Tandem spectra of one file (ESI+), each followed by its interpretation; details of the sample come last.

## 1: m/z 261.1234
**++++ [over 60%]** 120.0808 [C8H10N+ loss of C6H7NO3]
**+++ [25 to 60%]** 70.0650 [C4H8N+ loss of C10H9NO3],86.0599 [C4H8NO+ loss of C10H9NO2],136.0758 [C8H10NO+ loss of C6H7NO2]
**++ [5 to 25%]** 68.0493 [C4H6N+ loss of C10H11NO3],91.0539 [C7H7+ loss of C7H10N2O3],98.0601 [C5H8NO+ loss of C9H9NO2],107.0490 [C7H7O+ loss of C7H10N2O2],114.0550 [C5H8NO2+ loss of C9H9NO],179.1188
**+ [up to 5%]** 100.0159,170.0697,250.2190,261.1271
Call: Composition C14H17N2O3+; not identified further. Class: Carboxylic acids and derivatives. Eluted at 6.0 min.

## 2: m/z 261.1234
**++++ [over 60%]** 120.0816 [C8H10N+ loss of C6H7NO3]
**++ [5 to 25%]** 68.0497 [C4H6N+ loss of C10H11NO3],70.0654 [C4H8N+ loss of C10H9NO3],86.0604 [C4H8NO+ loss of C10H9NO2],86.0968 [C5H12N+ loss of C9H5NO3],107.0498 [C7H7O+ loss of C7H10N2O2],114.0557 [C5H8NO2+ loss of C9H9NO],136.0767,188.1452
**+ [up to 5%]** 72.0446,83.0493,91.0548 [C7H7+ loss of C7H10N2O3],98.0606 [C5H8NO+ loss of C9H9NO2],105.0702,114.0919,155.0823,170.0699,261.1266
Call: C14H17N2O3+; most likely C14H16N2O3 as [M+H]+. No structure assigned. Class: Carboxylic acids and derivatives. Eluted at 5.7 min.
Structure candidates for C14H16N2O3 [M+H]+, most likely first: cyclo(Phe-4-Hyp), O=C1C(Cc2ccccc2)N=C(O)C2CC(O)CN12 0.30; cyclo(tyrosyl-prolyl), O=C1NC(Cc2ccc(O)cc2)C(=O)N2CCCC12 0.27; cyclo(-L-Phe-D-6-Hyp), O=C1C(Cc2ccccc2)N=C(O)C2(O)CCCN12 0.09; O=C1NC(Cc2ccccc2)C(=O)N2CCC(O)C12 0.03; something else 0.31

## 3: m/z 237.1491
**++++ [over 60%]** 55.0542 [C4H7+ loss of C10H14O3]
**+++ [25 to 60%]** 69.0334 [C4H5O+ loss of C10H16O2],69.0698 [C5H9+ loss of C9H12O3],83.0127 [C4H3O2+ loss of C10H18O],93.0699 [C7H9+ loss of C7H12O3],125.0234 [C6H5O3+ loss of C8H16],141.0548 [C7H9O3+ loss of C7H12],153.0548 [C8H9O3+ loss of C6H12]
**++ [5 to 25%]** 67.0542 [C5H7+ loss of C9H14O3],79.0542 [C6H7+ loss of C8H14O3],81.0698 [C6H9+ loss of C8H12O3],83.0491 [C5H7O+ loss of C9H14O2],95.0856 [C7H11+ loss of C7H10O3],97.0648 [C6H9O+ loss of C8H12O2],97.1012 [C7H13+ loss of C7H8O3],107.0856 [C8H11+ loss of C6H10O3],111.0442 [C6H7O2+ loss of C8H14O],121.1013 [C9H13+ loss of C5H8O3]
Call: Composition C14H21O3+; not identified further. Eluted at 5.9 min.

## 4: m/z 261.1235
**++++ [over 60%]** 120.0807 [C8H10N+ loss of C6H7NO3]
**+++ [25 to 60%]** 70.0649 [C4H8N+ loss of C10H9NO3],86.0598 [C4H8NO+ loss of C10H9NO2],136.0757 [C8H10NO+ loss of C6H7NO2]
**++ [5 to 25%]** 68.0493 [C4H6N+ loss of C10H11NO3],98.0599 [C5H8NO+ loss of C9H9NO2],107.0489 [C7H7O+ loss of C7H10N2O2],114.0550 [C5H8NO2+ loss of C9H9NO],261.1247 [C14H17N2O3+ precursor]
**+ [up to 5%]** 91.0540,99.9249,154.0738,170.0681,175.0508 [C9H7N2O2+ loss of C5H10O],199.9326
Call: C14H17N2O3+; most likely C14H16N2O3 as [M+H]+. No structure assigned. Class: Carboxylic acids and derivatives. Eluted at 5.2 min.
Structure candidates for C14H16N2O3 [M+H]+, most likely first: cyclo(Phe-4-Hyp), O=C1C(Cc2ccccc2)N=C(O)C2CC(O)CN12 0.30; cyclo(tyrosyl-prolyl), O=C1NC(Cc2ccc(O)cc2)C(=O)N2CCCC12 0.27; cyclo(-L-Phe-D-6-Hyp), O=C1C(Cc2ccccc2)N=C(O)C2(O)CCCN12 0.09; O=C1NC(Cc2ccccc2)C(=O)N2CCC(O)C12 0.03; something else 0.31

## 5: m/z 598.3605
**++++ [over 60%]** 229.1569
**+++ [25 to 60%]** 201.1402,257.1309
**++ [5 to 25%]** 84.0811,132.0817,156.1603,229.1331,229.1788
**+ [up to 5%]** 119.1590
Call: Not annotated. Eluted at 6.0 min.

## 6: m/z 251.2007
**++++ [over 60%]** 81.0697 [C6H9+ loss of C10H18O2],95.0854 [C7H11+ loss of C9H16O2]
**+++ [25 to 60%]** 67.0540 [C5H7+ loss of C11H20O2],93.0697 [C7H9+ loss of C9H18O2],109.1011 [C8H13+ loss of C8H14O2],168.1215,169.1239
**++ [5 to 25%]** 55.0542 [C4H7+ loss of C12H20O2],69.0696 [C5H9+ loss of C11H18O2],79.0540 [C6H7+ loss of C10H20O2],83.0489 [C5H7O+ loss of C11H20O],84.0523,105.0696 [C8H9+ loss of C8H18O2],107.0857 [C8H11+ loss of C8H16O2],121.1010 [C9H13+ loss of C7H14O2],123.1167 [C9H15+ loss of C7H12O2],147.1169 [C11H15+ loss of C5H12O2],167.1183
Call: Composition C16H27O2+; not identified further. Class: Fatty Acyls. Eluted at 5.5 min.

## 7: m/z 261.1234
**++++ [over 60%]** 120.0808 [C8H10N+ loss of C6H7NO3]
**+++ [25 to 60%]** 70.0650 [C4H8N+ loss of C10H9NO3],86.0599 [C4H8NO+ loss of C10H9NO2],136.0759 [C8H10NO+ loss of C6H7NO2]
**++ [5 to 25%]** 68.0493 [C4H6N+ loss of C10H11NO3],91.0540 [C7H7+ loss of C7H10N2O3],98.0600 [C5H8NO+ loss of C9H9NO2],107.0491 [C7H7O+ loss of C7H10N2O2],114.0549 [C5H8NO2+ loss of C9H9NO],261.1250 [C14H17N2O3+ precursor]
**+ [up to 5%]** 131.0483,155.0812 [C7H11N2O2+ loss of C7H6O],170.0693
Call: Composition C14H17N2O3+; not identified further. Class: Carboxylic acids and derivatives. Eluted at 6.2 min.

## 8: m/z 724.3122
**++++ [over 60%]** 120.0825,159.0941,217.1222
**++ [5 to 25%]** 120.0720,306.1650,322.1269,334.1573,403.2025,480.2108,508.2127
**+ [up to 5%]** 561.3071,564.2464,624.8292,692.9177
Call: Unassigned. Eluted at 5.4 min.

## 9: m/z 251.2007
**++++ [over 60%]** 81.0696 [C6H9+ loss of C10H18O2],95.0853 [C7H11+ loss of C9H16O2]
**+++ [25 to 60%]** 67.0540 [C5H7+ loss of C11H20O2],109.1010 [C8H13+ loss of C8H14O2]
**++ [5 to 25%]** 55.0541 [C4H7+ loss of C12H20O2],69.0697 [C5H9+ loss of C11H18O2],79.0540 [C6H7+ loss of C10H20O2],93.0697 [C7H9+ loss of C9H18O2],107.0854 [C8H11+ loss of C8H16O2],121.1010 [C9H13+ loss of C7H14O2],123.1167 [C9H15+ loss of C7H12O2]
**+ [up to 5%]** 83.0854,91.0538 [C7H7+ loss of C9H20O2],97.1009,105.0700,110.0712,135.1167 [C10H15+ loss of C6H12O2],251.2022 [C16H27O2+ precursor]
Call: Composition C16H27O2+; not identified further. Class: Fatty Acyls. Eluted at 5.7 min.

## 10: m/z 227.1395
**++++ [over 60%]** 86.0599 [C4H8NO+ loss of C7H11NO2],86.0962 [C5H12N+ loss of C6H7NO3]
**+++ [25 to 60%]** 68.0493 [C4H6N+ loss of C7H13NO3]
**++ [5 to 25%]** 55.0541,67.0541 [C5H7+ loss of C6H12N2O3],70.0649 [C4H8N+ loss of C7H11NO3],72.0443 [C3H6NO+ loss of C8H13NO2],81.0696 [C6H9+ loss of C5H10N2O3],93.0699 [C7H9+ loss of C4H10N2O3],95.0855,100.1118,109.1010,114.0550 [C5H8NO2+ loss of C6H11NO],114.0911 [C6H12NO+ loss of C5H7NO2],199.1420,227.1382 [C11H19N2O3+ precursor]
**+ [up to 5%]** 57.0698,153.1391 [C9H17N2+ loss of C2H2O3]
Call: Formula C11H18N2O3, ion [M+H]+. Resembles cyclo(L-Leu-L-4-Hyp) (CC(C)CC1NC(=O)C2CC(O)CN2C1=O) but not peak for peak; possibly an isomer. Belongs to Organic acids and derivatives / Carboxylic acids and derivatives. Eluted at 5.8 min.

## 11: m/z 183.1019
**++++ [over 60%]** 183.1018 [C10H15O3+ precursor]
**+++ [25 to 60%]** 67.0539 [C5H7+ loss of C5H8O3],72.9369,83.0125 [C4H3O2+ loss of C6H12O],113.9635
**++ [5 to 25%]** 55.0540 [C4H7+ loss of C6H8O3],56.9421,57.0697 [C4H9+ loss of C6H6O3],59.9300,71.0488 [C4H7O+ loss of C6H8O2],81.0696 [C6H9+ loss of C4H6O3],90.9474,95.0489 [C6H7O+ loss of C4H8O2],99.0439 [C5H7O2+ loss of C5H8O],109.1010 [C8H13+ loss of C2H2O3],118.9672,131.9741,140.0468 [C7H8O3+•]
Call: C10H15O3+; most likely C10H14O3 as [M+H]+. No structure assigned. Class: Pyrans. Eluted at 6.1 min.
Structure candidates for C10H14O3 [M+H]+, most likely first: Germicidin I, Cc1c(O)cc(CC(C)C)oc1=O 0.11; Germicidin J, CCCCc1cc(O)c(C)c(=O)o1 0.07; something else 0.82

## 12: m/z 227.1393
**++++ [over 60%]** 86.0598 [C4H8NO+ loss of C7H11NO2],86.0962 [C5H12N+ loss of C6H7NO3]
**+++ [25 to 60%]** 68.0493 [C4H6N+ loss of C7H13NO3]
**++ [5 to 25%]** 55.0543,67.0541 [C5H7+ loss of C6H12N2O3],69.0698 [C5H9+ loss of C6H10N2O3],70.0649 [C4H8N+ loss of C7H11NO3],72.0444 [C3H6NO+ loss of C8H13NO2],81.0697 [C6H9+ loss of C5H10N2O3],93.0698 [C7H9+ loss of C4H10N2O3],95.0856,100.1117,114.0549 [C5H8NO2+ loss of C6H11NO],114.0911 [C6H12NO+ loss of C5H7NO2],136.1125 [C9H14N+ loss of C2H5NO3],153.1381 [C9H17N2+ loss of C2H2O3],181.1326 [C10H17N2O+ loss of CH2O2],227.1398 [C11H19N2O3+ precursor]
Call: Formula C11H18N2O3, ion [M+H]+. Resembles cyclo(L-Leu-L-4-Hyp) (CC(C)CC1NC(=O)C2CC(O)CN2C1=O) but not peak for peak; possibly an isomer. Belongs to Organic acids and derivatives > Carboxylic acids and derivatives. Eluted at 6.2 min.

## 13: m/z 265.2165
**++++ [over 60%]** 81.0698 [C6H9+ loss of C11H20O2],95.0855 [C7H11+ loss of C10H18O2],109.1012 [C8H13+ loss of C9H16O2]
**+++ [25 to 60%]** 55.0542 [C4H7+],67.0541 [C5H7+ loss of C12H22O2],93.0698 [C7H9+ loss of C10H20O2],121.1012 [C9H13+ loss of C8H16O2],123.1169 [C9H15+ loss of C8H14O2]
**++ [5 to 25%]** 69.0698 [C5H9+ loss of C12H20O2],79.0540 [C6H7+ loss of C11H22O2],83.0854 [C6H11+ loss of C11H18O2],97.0648 [C6H9O+ loss of C11H20O],107.0854 [C8H11+ loss of C9H18O2],111.0805 [C7H11O+ loss of C10H18O],133.1011 [C10H13+ loss of C7H16O2],135.1169 [C10H15+ loss of C7H14O2],147.1176 [C11H15+ loss of C6H14O2],149.1327 [C11H17+ loss of C6H12O2]
Call: Composition C17H29O2+; not identified further. Class: Fatty Acyls. Eluted at 6.0 min.

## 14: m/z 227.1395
**++++ [over 60%]** 86.0598 [C4H8NO+ loss of C7H11NO2],86.0962 [C5H12N+ loss of C6H7NO3]
**+++ [25 to 60%]** 68.0492 [C4H6N+ loss of C7H13NO3]
**++ [5 to 25%]** 55.0542,67.0539 [C5H7+ loss of C6H12N2O3],69.0696 [C5H9+ loss of C6H10N2O3],70.0648 [C4H8N+ loss of C7H11NO3],72.0441 [C3H6NO+ loss of C8H13NO2],81.0698 [C6H9+ loss of C5H10N2O3],84.0807,93.0697 [C7H9+ loss of C4H10N2O3],95.0856,100.1119,114.0547 [C5H8NO2+ loss of C6H11NO],136.1123 [C9H14N+ loss of C2H5NO3],153.1383 [C9H17N2+ loss of C2H2O3],227.1395 [C11H19N2O3+ precursor]
**+ [up to 5%]** 199.1440 [C10H19N2O2+ loss of CO]
Call: Formula C11H18N2O3, ion [M+H]+. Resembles cyclo(L-Leu-L-4-Hyp) (CC(C)CC1NC(=O)C2CC(O)CN2C1=O) but not peak for peak; possibly an isomer. (Organic acids and derivatives / Carboxylic acids and derivatives). Eluted at 6.1 min.

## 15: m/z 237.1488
**++++ [over 60%]** 55.0541 [C4H7+ loss of C10H14O3]
**+++ [25 to 60%]** 97.0646 [C6H9O+ loss of C8H12O2],125.0596 [C7H9O2+ loss of C7H12O],167.0704 [C9H11O3+ loss of C5H10]
**++ [5 to 25%]** 55.9343,69.0697 [C5H9+ loss of C9H12O3],81.0697 [C6H9+ loss of C8H12O3],83.0125 [C4H3O2+ loss of C10H18O],83.0489 [C5H7O+ loss of C9H14O2],83.0854 [C6H11+ loss of C8H10O3],95.0854 [C7H11+ loss of C7H10O3],107.0854 [C8H11+ loss of C6H10O3],125.0960 [C8H13O+ loss of C6H8O2],139.0755 [C8H11O2+ loss of C6H10O],153.0546 [C8H9O3+ loss of C6H12],155.0704 [C8H11O3+ loss of C6H10],163.1482 [C12H19+ loss of C2H2O3],237.1490 [C14H21O3+ precursor]
Call: Composition C14H21O3+; not identified further. Class: Pyrans. Eluted at 5.7 min.

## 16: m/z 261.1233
**++++ [over 60%]** 120.0807 [C8H10N+ loss of C6H7NO3]
**+++ [25 to 60%]** 70.0650 [C4H8N+ loss of C10H9NO3],86.0599 [C4H8NO+ loss of C10H9NO2],136.0757 [C8H10NO+ loss of C6H7NO2]
**++ [5 to 25%]** 68.0493 [C4H6N+ loss of C10H11NO3],86.0965 [C5H12N+ loss of C9H5NO3],91.0540 [C7H7+ loss of C7H10N2O3],98.0603 [C5H8NO+ loss of C9H9NO2],107.0490 [C7H7O+ loss of C7H10N2O2],114.0550 [C5H8NO2+ loss of C9H9NO],149.0228 [C8H5O3+ loss of C6H12N2],261.1251 [C14H17N2O3+ precursor]
**+ [up to 5%]** 133.9157,168.1436,175.0512
Call: Composition C14H17N2O3+; not identified further. Class: Carboxylic acids and derivatives. Eluted at 5.6 min.

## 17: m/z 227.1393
**++++ [over 60%]** 86.0962 [C5H12N+ loss of C6H7NO3]
**+++ [25 to 60%]** 86.0598 [C4H8NO+ loss of C7H11NO2]
**++ [5 to 25%]** 68.0492 [C4H6N+ loss of C7H13NO3],69.0698 [C5H9+ loss of C6H10N2O3],70.0650 [C4H8N+ loss of C7H11NO3],72.0441 [C3H6NO+ loss of C8H13NO2],81.0698 [C6H9+ loss of C5H10N2O3],114.0548 [C5H8NO2+ loss of C6H11NO],114.0912 [C6H12NO+ loss of C5H7NO2],227.1401 [C11H19N2O3+ precursor]
**+ [up to 5%]** 55.0541,67.0540 [C5H7+ loss of C6H12N2O3],79.0540,100.1119,121.0649,153.1393 [C9H17N2+ loss of C2H2O3],154.1601,182.1548
Call: C11H18N2O3, [M+H]+: cyclo(L-Leu-L-4-Hyp) or an isomer (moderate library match). C1(CC(C)C)NC(=O)C2CC(O)CN2C1=O. Belongs to Organic acids and derivatives > Carboxylic acids and derivatives. Eluted at 5.4 min.

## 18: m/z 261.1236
**++++ [over 60%]** 120.0807 [C8H10N+ loss of C6H7NO3]
**+++ [25 to 60%]** 70.0650 [C4H8N+ loss of C10H9NO3],86.0599 [C4H8NO+ loss of C10H9NO2],136.0758 [C8H10NO+ loss of C6H7NO2]
**++ [5 to 25%]** 68.0493 [C4H6N+ loss of C10H11NO3],86.0968 [C5H12N+ loss of C9H5NO3],98.0598 [C5H8NO+ loss of C9H9NO2],107.0491 [C7H7O+ loss of C7H10N2O2],114.0548 [C5H8NO2+ loss of C9H9NO],119.0492 [C8H7O+ loss of C6H10N2O2],149.0240 [C8H5O3+ loss of C6H12N2],155.0815 [C7H11N2O2+ loss of C7H6O],170.0692,261.1262 [C14H17N2O3+ precursor]
**+ [up to 5%]** 154.0739
Call: Composition C14H17N2O3+; not identified further. Class: Carboxylic acids and derivatives. Eluted at 5.5 min.

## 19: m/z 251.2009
**++++ [over 60%]** 67.0540 [C5H7+ loss of C11H20O2],81.0697 [C6H9+ loss of C10H18O2],95.0854 [C7H11+ loss of C9H16O2]
**+++ [25 to 60%]** 55.0541 [C4H7+ loss of C12H20O2],93.0697 [C7H9+ loss of C9H18O2],109.1011 [C8H13+ loss of C8H14O2]
**++ [5 to 25%]** 69.0697 [C5H9+ loss of C11H18O2],79.0541 [C6H7+ loss of C10H20O2],83.0489 [C5H7O+ loss of C11H20O],85.0646 [C5H9O+ loss of C11H18O],91.0540 [C7H7+ loss of C9H20O2],97.0648 [C6H9O+ loss of C10H18O],97.1011 [C7H13+ loss of C9H14O2],105.0694 [C8H9+ loss of C8H18O2],107.0855 [C8H11+ loss of C8H16O2],110.0712,121.1011 [C9H13+ loss of C7H14O2],123.1171 [C9H15+ loss of C7H12O2]
Call: Composition C16H27O2+; not identified further. Class: Fatty Acyls. Eluted at 6.0 min.

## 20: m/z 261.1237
**++++ [over 60%]** 120.0807 [C8H10N+ loss of C6H7NO3]
**+++ [25 to 60%]** 70.0649 [C4H8N+ loss of C10H9NO3],86.0598 [C4H8NO+ loss of C10H9NO2],136.0757 [C8H10NO+ loss of C6H7NO2]
**++ [5 to 25%]** 68.0493 [C4H6N+ loss of C10H11NO3],86.0963 [C5H12N+ loss of C9H5NO3],98.0605 [C5H8NO+ loss of C9H9NO2],107.0490 [C7H7O+ loss of C7H10N2O2],114.0550 [C5H8NO2+ loss of C9H9NO],261.1232 [C14H17N2O3+ precursor]
**+ [up to 5%]** 154.0731,170.0692,170.0958 [C12H12N+ loss of C2H5NO3],171.7994
Call: Composition C14H17N2O3+; not identified further. Class: Carboxylic acids and derivatives. Eluted at 5.8 min.

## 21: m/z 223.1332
**++++ [over 60%]** 55.0545 [C4H7+ loss of C9H12O3]
**+++ [25 to 60%]** 81.0702 [C6H9+ loss of C7H10O3],95.0860 [C7H11+ loss of C6H8O3],141.0557,153.0555
**++ [5 to 25%]** 67.0545 [C5H7+ loss of C8H12O3],69.0337 [C4H5O+ loss of C9H14O2],69.0701 [C5H9+ loss of C8H10O3],79.0546 [C6H7+ loss of C7H12O3],83.0131 [C4H3O2+ loss of C9H16O],83.0858 [C6H11+ loss of C7H8O3],93.0704 [C7H9+ loss of C6H10O3],97.1017 [C7H13+ loss of C6H6O3],107.0861 [C8H11+ loss of C5H8O3],111.0447 [C6H7O2+ loss of C7H12O],121.1021 [C9H13+ loss of C4H6O3],125.0240 [C6H5O3+ loss of C7H14],140.0478
Call: Composition C13H19O3+; not identified further. Eluted at 5.6 min.

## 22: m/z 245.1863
**++++ [over 60%]** 70.0653 [C4H8N+ loss of C8H17NO3],86.0968 [C5H12N+ loss of C7H13NO3],120.0815 [C8H10N+ loss of C4H15NO3]
**++ [5 to 25%]** 98.0606 [C5H8NO+ loss of C7H17NO2],154.0748
**+ [up to 5%]** 140.1081,193.7954
Call: C12H25N2O3+; most likely C12H24N2O3 as [M+H]+. No structure assigned. Class: Carboxylic acids and derivatives. Eluted at 5.7 min.
Structure candidates for C12H24N2O3 [M+H]+, most likely first: Isoleucylisoleucine, CCC(C)C(N)C(=O)NC(C(=O)O)C(C)CC 0.08; H-Leu-Ile-OH, CCC(C)C(NC(=O)C(N)CC(C)C)C(=O)O 0.06; Leucylleucine, CC(C)CC(N)C(=O)NC(CC(C)C)C(=O)O 0.05; H-Ile-Leu-OH, CCC(C)C(N)C(=O)NC(CC(C)C)C(=O)O 0.04; something else 0.77

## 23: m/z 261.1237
**++++ [over 60%]** 120.0807 [C8H10N+ loss of C6H7NO3]
**+++ [25 to 60%]** 70.0649 [C4H8N+ loss of C10H9NO3],86.0598 [C4H8NO+ loss of C10H9NO2],136.0757 [C8H10NO+ loss of C6H7NO2]
**++ [5 to 25%]** 68.0492 [C4H6N+ loss of C10H11NO3],98.0599 [C5H8NO+ loss of C9H9NO2],107.0490 [C7H7O+ loss of C7H10N2O2],114.0549 [C5H8NO2+ loss of C9H9NO],170.0698
**+ [up to 5%]** 83.8651,105.0691 [C8H9+ loss of C6H8N2O3],124.8946,149.0237 [C8H5O3+ loss of C6H12N2],155.0819 [C7H11N2O2+ loss of C7H6O]
Call: Composition C14H17N2O3+; not identified further. Class: Carboxylic acids and derivatives. Eluted at 6.0 min.

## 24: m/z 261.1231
**++++ [over 60%]** 120.0807 [C8H10N+ loss of C6H7NO3]
**+++ [25 to 60%]** 70.0649 [C4H8N+ loss of C10H9NO3],86.0598 [C4H8NO+ loss of C10H9NO2],136.0757 [C8H10NO+ loss of C6H7NO2]
**++ [5 to 25%]** 68.0492 [C4H6N+ loss of C10H11NO3],98.0598 [C5H8NO+ loss of C9H9NO2],107.0489 [C7H7O+ loss of C7H10N2O2],114.0548 [C5H8NO2+ loss of C9H9NO],189.0737,261.1271
**+ [up to 5%]** 83.0490,113.0703,152.9856,155.0807 [C7H11N2O2+ loss of C7H6O]
Call: C14H17N2O3+; most likely C14H16N2O3 as [M+H]+. No structure assigned. Class: Carboxylic acids and derivatives. Eluted at 5.6 min.
Structure candidates for C14H16N2O3 [M+H]+, most likely first: cyclo(Phe-4-Hyp), O=C1C(Cc2ccccc2)N=C(O)C2CC(O)CN12 0.30; cyclo(tyrosyl-prolyl), O=C1NC(Cc2ccc(O)cc2)C(=O)N2CCCC12 0.27; cyclo(-L-Phe-D-6-Hyp), O=C1C(Cc2ccccc2)N=C(O)C2(O)CCCN12 0.09; O=C1NC(Cc2ccccc2)C(=O)N2CCC(O)C12 0.03; something else 0.31

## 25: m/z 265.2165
**++++ [over 60%]** 67.0540 [C5H7+ loss of C12H22O2],81.0697 [C6H9+ loss of C11H20O2],95.0854 [C7H11+ loss of C10H18O2]
**+++ [25 to 60%]** 109.1010 [C8H13+ loss of C9H16O2]
**++ [5 to 25%]** 55.0541 [C4H7+],69.0697 [C5H9+ loss of C12H20O2],79.0540 [C6H7+ loss of C11H22O2],83.0853 [C6H11+ loss of C11H18O2],91.0542 [C7H7+ loss of C10H22O2],93.0697 [C7H9+ loss of C10H20O2],97.0647 [C6H9O+ loss of C11H20O],107.0854 [C8H11+ loss of C9H18O2],111.0804 [C7H11O+ loss of C10H18O],119.0856 [C9H11+ loss of C8H18O2],121.1011 [C9H13+ loss of C8H16O2],123.1168 [C9H15+ loss of C8H14O2],135.1167 [C10H15+ loss of C7H14O2],147.1168 [C11H15+ loss of C6H14O2]
Call: Composition C17H29O2+; not identified further. Class: Fatty Acyls. Eluted at 6.1 min.

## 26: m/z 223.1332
**++++ [over 60%]** 55.0541 [C4H7+ loss of C9H12O3]
**+++ [25 to 60%]** 69.0333 [C4H5O+ loss of C9H14O2],83.0126 [C4H3O2+ loss of C9H16O],125.0233 [C6H5O3+ loss of C7H14],141.0548 [C7H9O3+ loss of C6H10]
**++ [5 to 25%]** 67.0540 [C5H7+ loss of C8H12O3],69.0697 [C5H9+ loss of C8H10O3],79.0540 [C6H7+ loss of C7H12O3],81.0697 [C6H9+ loss of C7H10O3],83.0491 [C5H7O+ loss of C8H12O2],83.0854 [C6H11+ loss of C7H8O3],93.0697 [C7H9+ loss of C6H10O3],95.0854 [C7H11+ loss of C6H8O3],97.0647 [C6H9O+ loss of C7H10O2],107.0854 [C8H11+ loss of C5H8O3],111.0440 [C6H7O2+ loss of C7H12O],121.1010 [C9H13+ loss of C4H6O3],153.0548 [C8H9O3+ loss of C5H10]
Call: Composition C13H19O3+; not identified further. Eluted at 5.4 min.

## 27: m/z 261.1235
**++++ [over 60%]** 120.0807 [C8H10N+ loss of C6H7NO3]
**+++ [25 to 60%]** 70.0649 [C4H8N+ loss of C10H9NO3],86.0598 [C4H8NO+ loss of C10H9NO2],136.0757 [C8H10NO+ loss of C6H7NO2]
**++ [5 to 25%]** 68.0493 [C4H6N+ loss of C10H11NO3],91.0543 [C7H7+ loss of C7H10N2O3],98.0599 [C5H8NO+ loss of C9H9NO2],105.0699 [C8H9+ loss of C6H8N2O3],107.0492 [C7H7O+ loss of C7H10N2O2],114.0549 [C5H8NO2+ loss of C9H9NO],155.0812 [C7H11N2O2+ loss of C7H6O],261.1253 [C14H17N2O3+ precursor]
**+ [up to 5%]** 71.9249,95.0856 [C7H11+ loss of C7H6N2O3],170.0935,170.9977,179.1160
Call: Composition C14H17N2O3+; not identified further. Class: Carboxylic acids and derivatives. Eluted at 6.1 min.

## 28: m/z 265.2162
**++++ [over 60%]** 67.0541 [C5H7+ loss of C12H22O2],81.0697 [C6H9+ loss of C11H20O2],95.0854 [C7H11+ loss of C10H18O2]
**+++ [25 to 60%]** 55.0541 [C4H7+],79.0541 [C6H7+ loss of C11H22O2],93.0697 [C7H9+ loss of C10H20O2],109.1010 [C8H13+ loss of C9H16O2],121.1010 [C9H13+ loss of C8H16O2]
**++ [5 to 25%]** 69.0697 [C5H9+ loss of C12H20O2],83.0853 [C6H11+ loss of C11H18O2],91.0540 [C7H7+ loss of C10H22O2],105.0699 [C8H9+ loss of C9H20O2],107.0854 [C8H11+ loss of C9H18O2],123.1167 [C9H15+ loss of C8H14O2],133.1009 [C10H13+ loss of C7H16O2],135.1169 [C10H15+ loss of C7H14O2],147.1166 [C11H15+ loss of C6H14O2],149.1326 [C11H17+ loss of C6H12O2]
Call: Composition C17H29O2+; not identified further. Class: Fatty Acyls. Eluted at 6.2 min.

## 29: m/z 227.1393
**++++ [over 60%]** 86.0968 [C5H12N+ loss of C6H7NO3]
**+++ [25 to 60%]** 68.0497 [C4H6N+ loss of C7H13NO3],86.0604 [C4H8NO+ loss of C7H11NO2]
**++ [5 to 25%]** 69.0701,70.0654,114.0556 [C5H8NO2+ loss of C6H11NO],114.0915 [C6H12NO+ loss of C5H7NO2],153.1390 [C9H17N2+ loss of C2H2O3],227.1413 [C11H19N2O3+ precursor]
**+ [up to 5%]** 55.0546,67.0545,72.0446,81.0697,84.0806,100.1128,125.0795,136.1125 [C9H14N+ loss of C2H5NO3],181.1357
Call: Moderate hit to cyclo(L-Leu-L-4-Hyp), CC(C)CC1NC(=O)C2CC(O)CN2C1=O; C11H18N2O3 as [M+H]+. The formula is firmer than the structure. Belongs to Organic acids and derivatives > Carboxylic acids and derivatives. Eluted at 5.3 min.

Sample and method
Organism or sample type: Amycolatopsis japonicum
Mass spectrometer: Orbitrap ID-X
Preparation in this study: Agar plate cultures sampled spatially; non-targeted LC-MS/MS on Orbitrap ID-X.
Sample: setting: agar plate
Data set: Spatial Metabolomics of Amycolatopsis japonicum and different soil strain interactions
